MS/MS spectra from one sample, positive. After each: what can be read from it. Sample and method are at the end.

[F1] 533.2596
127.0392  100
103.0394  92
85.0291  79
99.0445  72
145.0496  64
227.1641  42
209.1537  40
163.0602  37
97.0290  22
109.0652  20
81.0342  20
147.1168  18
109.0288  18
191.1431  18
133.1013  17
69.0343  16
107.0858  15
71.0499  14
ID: C25H41O12+ fits the precursor and fragments; [M+H]+ of C25H40O12. Structure not assigned. Collision energy 27.5.
Fragment ions: 69.0343 = C4H5O+; 71.0499 = C4H7O+; 81.0342 = C5H5O+; 85.0291 = C4H5O2+; 97.0290 = C5H5O2+; 99.0445 = C5H7O2+; 103.0394 = C4H7O3+; 107.0858 = C8H11+; 109.0288 = C6H5O2+; 109.0652 = C7H9O+; 127.0392 = C6H7O3+; 133.1013 = C10H13+; 145.0496 = C6H9O4+; 147.1168 = C11H15+; 163.0602 = C6H11O5+; 191.1431 = C13H19O+; 209.1537 = C13H21O2+; 227.1641 = C13H23O3+

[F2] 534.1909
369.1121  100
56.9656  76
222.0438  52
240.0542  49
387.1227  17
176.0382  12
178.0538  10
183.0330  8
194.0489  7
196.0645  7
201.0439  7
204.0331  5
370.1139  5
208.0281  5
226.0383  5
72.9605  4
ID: No annotation. Collision energy 27.5.

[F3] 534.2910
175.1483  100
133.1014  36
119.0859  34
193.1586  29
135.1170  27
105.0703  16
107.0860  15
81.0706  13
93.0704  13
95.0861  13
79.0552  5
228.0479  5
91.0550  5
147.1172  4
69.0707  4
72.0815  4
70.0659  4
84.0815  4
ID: C25H44NO11+; most likely C25H40O11 as [M+NH4]+. No structure assigned. Collision energy 27.5.
Fragment ions: 69.0707 = C5H9+; 79.0552 = C6H7+; 81.0706 = C6H9+; 91.0550 = C7H7+; 93.0704 = C7H9+; 95.0861 = C7H11+; 105.0703 = C8H9+; 107.0860 = C8H11+; 119.0859 = C9H11+; 133.1014 = C10H13+; 135.1170 = C10H15+; 147.1172 = C11H15+; 175.1483 = C13H19+; 193.1586 = C13H21O+

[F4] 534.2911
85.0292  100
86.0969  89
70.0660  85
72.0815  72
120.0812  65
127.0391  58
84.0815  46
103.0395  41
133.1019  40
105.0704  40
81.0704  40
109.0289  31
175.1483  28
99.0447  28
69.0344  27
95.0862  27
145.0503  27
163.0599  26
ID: Composition C25H44NO11+; not identified further. Collision energy 27.5.
Fragment ions: 69.0344 = C4H5O+; 81.0704 = C6H9+; 85.0292 = C4H5O2+; 95.0862 = C7H11+; 99.0447 = C5H7O2+; 103.0395 = C4H7O3+; 105.0704 = C8H9+; 109.0289 = C6H5O2+; 127.0391 = C6H7O3+; 133.1019 = C10H13+; 145.0503 = C6H9O4+; 163.0599 = C6H11O5+; 175.1483 = C13H19+

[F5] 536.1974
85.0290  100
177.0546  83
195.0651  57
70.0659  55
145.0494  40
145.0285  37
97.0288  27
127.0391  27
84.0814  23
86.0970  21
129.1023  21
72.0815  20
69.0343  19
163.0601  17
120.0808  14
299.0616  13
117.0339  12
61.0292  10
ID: Composition C22H34NO14+; not identified further. Likely class: Organooxygen compounds. Collision energy 27.5.
Fragment ions: 61.0292 = C2H5O2+; 69.0343 = C4H5O+; 85.0290 = C4H5O2+; 97.0288 = C5H5O2+; 117.0339 = C8H5O+; 127.0391 = C6H7O3+; 145.0285 = C9H5O2+; 145.0494 = C6H9O4+; 163.0601 = C6H11O5+; 177.0546 = C10H9O3+; 195.0651 = C10H11O4+; 299.0616 = C9H15O11+

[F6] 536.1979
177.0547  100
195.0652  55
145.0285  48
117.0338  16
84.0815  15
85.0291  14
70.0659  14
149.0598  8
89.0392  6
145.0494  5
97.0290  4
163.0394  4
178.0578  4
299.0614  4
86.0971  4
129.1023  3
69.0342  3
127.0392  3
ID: Composition C22H34NO14+; not identified further. Collision energy 27.5.
Fragment ions: 85.0291 = C4H5O2+; 89.0392 = C7H5+; 97.0290 = C5H5O2+; 117.0338 = C8H5O+; 145.0285 = C9H5O2+; 145.0494 = C6H9O4+; 149.0598 = C9H9O2+; 177.0547 = C10H9O3+; 195.0652 = C10H11O4+

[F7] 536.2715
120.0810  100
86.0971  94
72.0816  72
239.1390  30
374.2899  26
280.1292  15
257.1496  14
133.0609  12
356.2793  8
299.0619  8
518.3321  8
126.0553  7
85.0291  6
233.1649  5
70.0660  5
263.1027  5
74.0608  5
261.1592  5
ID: C25H38N5O8+; most likely C25H37N5O8 as [M+H]+. No structure assigned. Collision energy 27.5.
Candidates for C25H37N5O8 [M+H]+, with the chance of each: CC(=O)NC(C(=O)NC(CC(C)C)C(=O)NC(Cc1ccccc1)C(=O)NC(CC(N)=O)C(=O)O)C(C)O (in silico), p=0.12; other, p=0.88
Fragment ions: 70.0660 = C4H8N+; 72.0816 = C4H10N+; 74.0608 = C3H8NO+; 85.0291 = C4H5O2+; 86.0971 = C5H12N+; 120.0810 = C8H10N+; 126.0553 = C6H8NO2+; 133.0609 = C4H9N2O3+; 233.1649 = C14H21N2O+; 239.1390 = C12H19N2O3+; 257.1496 = C12H21N2O4+; 263.1027 = C13H15N2O4+; 280.1292 = C13H18N3O4+; 299.0619 = C10H11N4O7+

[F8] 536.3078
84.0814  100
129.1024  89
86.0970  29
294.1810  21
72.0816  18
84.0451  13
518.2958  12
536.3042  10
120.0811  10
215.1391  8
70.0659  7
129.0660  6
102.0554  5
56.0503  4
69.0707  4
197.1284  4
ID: C26H42N5O7+; most likely C26H41N5O7 as [M+H]+. No structure assigned. Collision energy 27.5.
Candidates for C26H41N5O7 [M+H]+, with the chance of each: CCC(C)C(N)C(=O)NC(CCC(=O)O)C(=O)NC(CCCCN)C(=O)NC(Cc1ccccc1)C(=O)O (in silico), p=0.20; other, p=0.80
Fragment ions: 56.0503 = C3H6N+; 70.0659 = C4H8N+; 72.0816 = C4H10N+; 84.0451 = C4H6NO+; 84.0814 = C5H10N+; 86.0970 = C5H12N+; 102.0554 = C4H8NO2+; 120.0811 = C8H10N+; 129.0660 = C5H9N2O2+; 129.1024 = C6H13N2O+; 215.1391 = C10H19N2O3+; 294.1810 = C15H24N3O3+; 536.3042 = C26H42N5O7+ (precursor)

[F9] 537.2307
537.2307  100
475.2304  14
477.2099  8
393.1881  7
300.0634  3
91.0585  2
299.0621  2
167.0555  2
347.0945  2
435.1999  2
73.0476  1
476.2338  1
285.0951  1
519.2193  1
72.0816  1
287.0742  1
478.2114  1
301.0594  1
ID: C25H38NaO11+; most likely C25H38O11 as [M+Na]+. No structure assigned. Collision energy 27.5.
Candidates for C25H38O11 [M+Na]+, with the chance of each: CC1=CC(=O)CC(C)(C)C1C=CC(C)OC1OC(COC(=O)CC(C)(O)CC(=O)O)C(O)C(O)C1O (in silico), p=0.12; other, p=0.88
Fragment ions: 167.0555 = C5H11O6+; 285.0951 = C11H18NaO7+; 287.0742 = C10H16NaO8+; 299.0621 = C9H15O11+; 347.0945 = C12H20NaO10+; 393.1881 = C19H30NaO7+; 435.1999 = C21H32NaO8+; 475.2304 = C24H36NaO8+ (loss of CH2O3); 477.2099 = C23H34NaO9+ (loss of C2H4O2); 537.2307 = C25H38NaO11+ (precursor)

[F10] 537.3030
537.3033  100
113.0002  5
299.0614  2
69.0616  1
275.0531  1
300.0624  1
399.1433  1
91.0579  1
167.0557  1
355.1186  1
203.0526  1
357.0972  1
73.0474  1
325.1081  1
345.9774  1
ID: No annotation. Collision energy 27.5.

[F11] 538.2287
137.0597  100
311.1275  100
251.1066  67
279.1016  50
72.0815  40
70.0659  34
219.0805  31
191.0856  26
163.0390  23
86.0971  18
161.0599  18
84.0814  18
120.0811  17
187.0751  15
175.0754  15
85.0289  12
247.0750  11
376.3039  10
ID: Composition C26H36NO11+; not identified further. Collision energy 27.5.
Fragment ions: 85.0289 = C4H5O2+; 137.0597 = C8H9O2+; 161.0599 = C10H9O2+; 163.0390 = C9H7O3+; 175.0754 = C11H11O2+; 187.0751 = C12H11O2+; 191.0856 = C15H11+; 219.0805 = C16H11O+; 247.0750 = C17H11O2+; 251.1066 = C17H15O2+; 279.1016 = C18H15O3+; 311.1275 = C19H19O4+

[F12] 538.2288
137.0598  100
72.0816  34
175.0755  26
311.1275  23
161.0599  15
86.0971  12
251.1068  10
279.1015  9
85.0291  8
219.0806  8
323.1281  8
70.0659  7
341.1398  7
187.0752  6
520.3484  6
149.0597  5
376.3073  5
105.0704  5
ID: Composition C26H36NO11+; not identified further. Collision energy 27.5.
Fragment ions: 85.0291 = C4H5O2+; 105.0704 = C8H9+; 137.0598 = C8H9O2+; 149.0597 = C9H9O2+; 161.0599 = C10H9O2+; 175.0755 = C11H11O2+; 187.0752 = C12H11O2+; 219.0806 = C16H11O+; 251.1068 = C17H15O2+; 279.1015 = C18H15O3+; 311.1275 = C19H19O4+; 341.1398 = C20H21O5+

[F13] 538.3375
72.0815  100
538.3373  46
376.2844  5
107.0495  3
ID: Not annotated. Collision energy 27.5.

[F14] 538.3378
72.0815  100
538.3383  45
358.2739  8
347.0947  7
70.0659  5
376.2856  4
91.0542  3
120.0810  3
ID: Unknown. Collision energy 27.5.

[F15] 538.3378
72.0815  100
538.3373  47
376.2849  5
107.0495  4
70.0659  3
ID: Unknown. Collision energy 27.5.

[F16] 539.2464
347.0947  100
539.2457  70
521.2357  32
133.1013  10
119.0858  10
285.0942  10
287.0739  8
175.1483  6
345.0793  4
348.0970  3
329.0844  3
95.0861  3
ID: C25H40NaO11+; most likely C25H40O11 as [M+Na]+. No structure assigned. Collision energy 27.5.
Fragment ions: 119.0858 = C9H11+; 133.1013 = C10H13+; 175.1483 = C13H19+; 285.0942 = C11H18NaO7+; 287.0739 = C10H16NaO8+; 345.0793 = C12H18NaO10+; 347.0947 = C12H20NaO10+; 521.2357 = C25H38NaO10+ (loss of H2O); 539.2457 = C25H40NaO11+ (precursor)

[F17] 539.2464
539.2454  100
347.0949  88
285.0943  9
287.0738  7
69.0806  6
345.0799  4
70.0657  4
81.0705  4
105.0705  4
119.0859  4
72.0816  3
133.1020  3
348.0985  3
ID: C25H40NaO11+; most likely C25H40O11 as [M+Na]+. No structure assigned. Collision energy 27.5.
Fragment ions: 81.0705 = C6H9+; 105.0705 = C8H9+; 119.0859 = C9H11+; 285.0943 = C11H18NaO7+; 287.0738 = C10H16NaO8+; 345.0799 = C12H18NaO10+; 347.0949 = C12H20NaO10+; 539.2454 = C25H40NaO11+ (precursor)

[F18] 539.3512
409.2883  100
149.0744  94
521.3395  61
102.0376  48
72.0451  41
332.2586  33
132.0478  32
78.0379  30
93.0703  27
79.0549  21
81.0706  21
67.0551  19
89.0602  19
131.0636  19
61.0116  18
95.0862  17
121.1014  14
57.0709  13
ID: C29H51N2O5S+; most likely C29H50N2O5S as [M+H]+. No structure assigned. Collision energy 27.5.
Fragment ions: 57.0709 = C4H9+; 61.0116 = C2H5S+; 67.0551 = C5H7+; 72.0451 = C3H6NO+; 78.0379 = C2H8NS+; 79.0549 = C6H7+; 81.0706 = C6H9+; 93.0703 = C7H9+; 95.0862 = C7H11+; 102.0376 = C4H8NS+; 121.1014 = C9H13+; 131.0636 = C5H11N2S+; 132.0478 = C5H10NOS+; 149.0744 = C5H13N2OS+; 332.2586 = C21H34NO2+; 409.2883 = C23H41N2O2S+

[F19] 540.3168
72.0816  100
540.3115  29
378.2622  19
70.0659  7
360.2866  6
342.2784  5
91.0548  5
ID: Unknown. Collision energy 27.5.

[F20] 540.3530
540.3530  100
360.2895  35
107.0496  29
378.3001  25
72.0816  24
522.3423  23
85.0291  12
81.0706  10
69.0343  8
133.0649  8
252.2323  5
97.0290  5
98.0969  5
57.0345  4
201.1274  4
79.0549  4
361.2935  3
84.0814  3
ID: C29H50NO8+; most likely C29H49NO8 as [M+H]+. No structure assigned. Collision energy 27.5.
Fragment ions: 57.0345 = C3H5O+; 69.0343 = C4H5O+; 72.0816 = C4H10N+; 79.0549 = C6H7+; 81.0706 = C6H9+; 84.0814 = C5H10N+; 85.0291 = C4H5O2+; 97.0290 = C5H5O2+; 98.0969 = C6H12N+; 107.0496 = C7H7O+; 133.0649 = C9H9O+; 201.1274 = C14H17O+; 252.2323 = C16H30NO+; 360.2895 = C23H38NO2+; 378.3001 = C23H40NO3+; 522.3423 = C29H48NO7+ (loss of H2O); 540.3530 = C29H50NO8+ (precursor)

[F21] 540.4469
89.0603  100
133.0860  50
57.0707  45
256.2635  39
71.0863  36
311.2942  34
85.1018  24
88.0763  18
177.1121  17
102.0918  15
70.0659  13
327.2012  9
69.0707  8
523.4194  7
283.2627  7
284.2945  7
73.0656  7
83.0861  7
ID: Composition C28H62NO8+; not identified further. Collision energy 27.5.
Fragment ions: 57.0707 = C4H9+; 69.0707 = C5H9+; 71.0863 = C5H11+; 73.0656 = C4H9O+; 83.0861 = C6H11+; 85.1018 = C6H13+; 256.2635 = C16H34NO+; 284.2945 = C18H38NO+; 327.2012 = C14H31O8+

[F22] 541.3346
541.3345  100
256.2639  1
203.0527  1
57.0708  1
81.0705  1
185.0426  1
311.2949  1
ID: No annotation. Collision energy 27.5.

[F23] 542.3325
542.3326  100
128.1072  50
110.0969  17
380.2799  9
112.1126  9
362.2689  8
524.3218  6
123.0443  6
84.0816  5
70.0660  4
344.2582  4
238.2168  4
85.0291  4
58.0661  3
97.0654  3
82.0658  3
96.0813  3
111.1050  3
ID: C28H48NO9+; most likely C28H47NO9 as [M+H]+. No structure assigned. Collision energy 27.5.
Fragment ions: 58.0661 = C3H8N+; 70.0660 = C4H8N+; 82.0658 = C5H8N+; 84.0816 = C5H10N+; 85.0291 = C4H5O2+; 96.0813 = C6H10N+; 97.0654 = C6H9O+; 110.0969 = C7H12N+; 112.1126 = C7H14N+; 123.0443 = C7H7O2+; 128.1072 = C7H14NO+; 238.2168 = C15H28NO+; 344.2582 = C22H34NO2+; 362.2689 = C22H36NO3+; 380.2799 = C22H38NO4+; 524.3218 = C28H46NO8+ (loss of H2O); 542.3326 = C28H48NO9+ (precursor)

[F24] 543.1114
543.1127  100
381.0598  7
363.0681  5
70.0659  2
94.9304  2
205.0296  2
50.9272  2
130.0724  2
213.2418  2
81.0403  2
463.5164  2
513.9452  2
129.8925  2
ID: Unassigned. Collision energy 27.5.

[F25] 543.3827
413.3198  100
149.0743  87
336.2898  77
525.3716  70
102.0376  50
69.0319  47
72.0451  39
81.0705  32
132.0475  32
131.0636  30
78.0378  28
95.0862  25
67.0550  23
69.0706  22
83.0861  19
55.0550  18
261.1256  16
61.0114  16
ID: C29H55N2O5S+; most likely C29H54N2O5S as [M+H]+. No structure assigned. Collision energy 27.5.
Candidates for C29H54N2O5S [M+H]+, with the chance of each: CCCCCCCCC=CCCCCCCCC(=O)SCCNC(=O)CCNC(=O)C(O)C(C)(C)CO (in silico), p=0.11; other, p=0.89
Fragment ions: 55.0550 = C4H7+; 61.0114 = C2H5S+; 67.0550 = C5H7+; 69.0706 = C5H9+; 72.0451 = C3H6NO+; 78.0378 = C2H8NS+; 81.0705 = C6H9+; 83.0861 = C6H11+; 95.0862 = C7H11+; 102.0376 = C4H8NS+; 131.0636 = C5H11N2S+; 132.0475 = C5H10NOS+; 149.0743 = C5H13N2OS+; 336.2898 = C21H38NO2+; 413.3198 = C23H45N2O2S+; 525.3716 = C29H53N2O4S+ (loss of H2O)

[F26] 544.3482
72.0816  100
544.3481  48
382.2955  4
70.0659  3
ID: No annotation. Collision energy 27.5.

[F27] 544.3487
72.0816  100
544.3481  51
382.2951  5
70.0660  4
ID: Unknown. Collision energy 27.5.

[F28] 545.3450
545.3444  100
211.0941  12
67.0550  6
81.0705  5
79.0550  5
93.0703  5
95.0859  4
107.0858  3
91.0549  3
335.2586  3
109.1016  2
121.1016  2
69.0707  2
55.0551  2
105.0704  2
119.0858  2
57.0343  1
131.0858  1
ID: C30H50NaO7+; most likely C30H50O7 as [M+Na]+. No structure assigned. Collision energy 27.5.
Fragment ions: 55.0551 = C4H7+; 57.0343 = C3H5O+; 67.0550 = C5H7+; 69.0707 = C5H9+; 79.0550 = C6H7+; 81.0705 = C6H9+; 91.0549 = C7H7+; 93.0703 = C7H9+; 95.0859 = C7H11+; 105.0704 = C8H9+; 107.0858 = C8H11+; 109.1016 = C8H13+; 119.0858 = C9H11+; 121.1016 = C9H13+; 131.0858 = C10H11+; 211.0941 = C9H16NaO4+; 335.2586 = C21H35O3+; 545.3444 = C30H50NaO7+ (precursor)

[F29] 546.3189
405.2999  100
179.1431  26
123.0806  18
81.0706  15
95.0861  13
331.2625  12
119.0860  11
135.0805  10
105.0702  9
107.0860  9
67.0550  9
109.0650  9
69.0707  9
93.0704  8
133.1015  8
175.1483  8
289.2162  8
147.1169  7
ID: Composition C27H49NO8P+; not identified further. Collision energy 27.5.
Fragment ions: 67.0550 = C5H7+; 69.0707 = C5H9+; 81.0706 = C6H9+; 93.0704 = C7H9+; 95.0861 = C7H11+; 105.0702 = C8H9+; 107.0860 = C8H11+; 109.0650 = C7H9O+; 119.0860 = C9H11+; 123.0806 = C8H11O+; 133.1015 = C10H13+; 135.0805 = C9H11O+; 147.1169 = C11H15+; 175.1483 = C13H19+; 179.1431 = C12H19O+; 289.2162 = C19H29O2+; 405.2999 = C25H41O4+
